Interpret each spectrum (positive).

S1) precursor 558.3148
strong (>30%): 104.1063 [C5H14NO+] 184.0724
medium (5-30%): 60.0804 [C3H10N+] 86.0958 [C5H12N+] 124.9991 542.3215
-> Ion formula C26H50NNaO8P+; adduct and structure open. Class: Glycerophospholipids. Another ion of the same compound would help confirm this. RT 12.6 min.

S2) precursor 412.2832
strong (>30%): 76.0382 [C2H6NO2+] 158.0796 [C7H12NO3+] 209.1308 [C16H17+] 213.1620 [C16H21+] 227.1412 [C16H19O+] 319.2401 [C24H31+ (loss of C2H7NO3)] 337.2509 [C24H33O+ (loss of C2H5NO2)] 412.2829 [precursor]
medium (5-30%): 95.0842 [C7H11+] 107.0841 [C8H11+] 133.0997 [C10H13+] 145.0996 [C11H13+] 157.0996 [C12H13+] 159.1153 [C12H15+] 185.1308 [C14H17+] 199.1464 [C15H19+] 211.1464 [C16H19+] 223.1465 [C17H19+] 225.1619 [C17H21+] 227.1778 [C17H23+] 241.1934 [C18H25+] 295.2404 [C22H31+]
-> Ion formula C26H38NO3+; adduct and structure open. RT 12.6 min.

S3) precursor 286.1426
strong (>30%): 201.0541 [C12H9O3+ (loss of C5H11N)] 286.1431 [precursor]
medium (5-30%): 69.0696 [C5H9+] 112.0753 [C6H10NO+] 115.0539 [C9H7+] 135.0437 [C8H7O2+] 143.0488 [C10H7O+] 171.0437 [C11H7O2+] 173.0593 [C11H9O2+]
weak (<5%): 84.0804 86.0961
-> Ion formula C17H20NO3+; adduct and structure open. RT 12.7 min.

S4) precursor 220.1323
strong (>30%): 174.1268 [C12H16N+ (loss of CH2O2)]
medium (5-30%): 95.0481 [C6H7O+] 96.0518 220.1326 [precursor]
weak (<5%): 204.1457
-> C13H18NO2+; most likely C13H17NO2 as [M+H]+. No structure assigned. RT 12.7 min.
Chance of each structure for C13H17NO2 [M+H]+: 41% Pethidinic acid, CN1CCC(C(=O)O)(c2ccccc2)CC1; 59% something else

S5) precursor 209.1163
strong (>30%): 57.0694 [C4H9+] 135.0431 [C8H7O2+ (loss of C4H10O)] 139.0380 [C7H7O3+ (loss of C5H10)] 153.0536 [C8H9O3+ (loss of C4H8)] 209.1162 [precursor]
medium (5-30%): 55.0538 [C4H7+] 65.0381 [C5H5+] 79.0535 [C6H7+] 93.0328 [C6H5O+] 121.0275 [C7H5O2+ (loss of C5H12O)] 167.0692 [C9H11O3+ (loss of C3H6)]
weak (<5%): 69.0693 [C5H9+] 71.0849 [C5H11+] 81.0692 [C6H9+] 83.0484 85.0640 91.0535 93.0691 [C7H9+] 107.0483 [C7H7O+] 107.0847 194.1293
-> Ion formula C12H17O3+; adduct and structure open. RT 12.7 min.

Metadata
Source: Homo sapiens
MS platform: Orbitrap Fusion Lumos
Study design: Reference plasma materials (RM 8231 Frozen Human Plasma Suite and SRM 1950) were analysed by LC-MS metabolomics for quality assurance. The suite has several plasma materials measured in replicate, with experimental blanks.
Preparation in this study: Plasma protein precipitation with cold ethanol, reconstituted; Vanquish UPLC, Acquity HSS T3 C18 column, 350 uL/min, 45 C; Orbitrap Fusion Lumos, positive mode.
Group: suite 3 material B
Material: plasma (NIST RM 8231 suite)
Method: C18 HSS T3, positive mode
Extract: cold ethanol protein precipitation
Study: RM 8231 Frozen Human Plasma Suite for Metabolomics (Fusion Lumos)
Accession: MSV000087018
